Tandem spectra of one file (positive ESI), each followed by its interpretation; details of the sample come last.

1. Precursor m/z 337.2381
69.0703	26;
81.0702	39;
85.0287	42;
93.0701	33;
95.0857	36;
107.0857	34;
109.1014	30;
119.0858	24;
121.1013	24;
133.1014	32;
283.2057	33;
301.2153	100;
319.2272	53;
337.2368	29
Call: Composition C20H33O4+; not identified further. It comes off at 254 s.
Peak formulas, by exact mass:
  69.0703: C5H9+
  81.0702: C6H9+
  85.0287: C4H5O2+
  93.0701: C7H9+
  95.0857: C7H11+
  107.0857: C8H11+
  109.1014: C8H13+
  119.0858: C9H11+
  283.2057: C20H27O+
  301.2153: C20H29O2+
  319.2272: C20H31O3+
  337.2368: C20H33O4+ precursor

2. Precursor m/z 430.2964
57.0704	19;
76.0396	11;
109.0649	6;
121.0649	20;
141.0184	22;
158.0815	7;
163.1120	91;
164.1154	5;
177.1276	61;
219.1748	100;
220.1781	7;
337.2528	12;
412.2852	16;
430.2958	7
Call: Composition C26H40NO4+; not identified further. It comes off at 256 s.
Peak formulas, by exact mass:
  57.0704: C4H9+
  76.0396: C2H6NO2+
  109.0649: C7H9O+
  121.0649: C8H9O+
  141.0184: C6H5O4+
  158.0815: C7H12NO3+
  163.1120: C11H15O+
  177.1276: C12H17O+
  219.1748: C15H23O+
  337.2528: C24H33O+
  412.2852: C26H38NO3+
  430.2958: C26H40NO4+ precursor

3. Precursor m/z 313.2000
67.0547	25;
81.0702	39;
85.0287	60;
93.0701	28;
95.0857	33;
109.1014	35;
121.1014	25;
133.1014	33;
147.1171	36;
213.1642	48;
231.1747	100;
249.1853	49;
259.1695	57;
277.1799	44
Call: Tentative composition C17H29O5+. It comes off at 254 s.
Peak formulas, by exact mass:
  67.0547: C5H7+
  81.0702: C6H9+
  85.0287: C4H5O2+
  93.0701: C7H9+
  95.0857: C7H11+
  109.1014: C8H13+
  147.1171: C11H15+
  213.1642: C16H21+
  231.1747: C16H23O+
  249.1853: C16H25O2+
  259.1695: C17H23O2+
  277.1799: C17H25O3+

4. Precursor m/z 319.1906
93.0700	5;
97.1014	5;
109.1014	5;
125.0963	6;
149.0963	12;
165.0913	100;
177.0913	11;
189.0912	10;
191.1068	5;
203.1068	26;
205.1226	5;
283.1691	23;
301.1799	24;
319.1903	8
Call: Composition C19H27O4+; not identified further. It comes off at 257 s.
Peak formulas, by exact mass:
  93.0700: C7H9+
  97.1014: C7H13+
  109.1014: C8H13+
  125.0963: C8H13O+
  149.0963: C10H13O+
  165.0913: C10H13O2+
  177.0913: C11H13O2+
  189.0912: C12H13O2+
  191.1068: C12H15O2+
  203.1068: C13H15O2+
  205.1226: C13H17O2+
  283.1691: C19H23O2+
  301.1799: C19H25O3+
  319.1903: C19H27O4+ precursor

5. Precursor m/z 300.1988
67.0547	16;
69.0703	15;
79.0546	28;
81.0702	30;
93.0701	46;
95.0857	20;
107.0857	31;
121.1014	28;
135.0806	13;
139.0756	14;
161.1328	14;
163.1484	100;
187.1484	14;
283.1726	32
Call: Composition C16H30NO2S+; not identified further. It comes off at 255 s.
Peak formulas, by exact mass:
  67.0547: C5H7+
  69.0703: C5H9+
  79.0546: C6H7+
  81.0702: C6H9+
  93.0701: C7H9+
  95.0857: C7H11+
  107.0857: C8H11+
  135.0806: C9H11O+
  139.0756: C8H11O2+
  161.1328: C12H17+
  163.1484: C12H19+
  187.1484: C14H19+
  283.1726: C16H27O2S+

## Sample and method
Source: Homo sapiens
Instrument: Q Exactive
This injection: extract: methanol; method: C18 positive ESI, Q Exactive; material: urine; clinical group: healthy
Dataset: Amerindians UrbanizationGradient
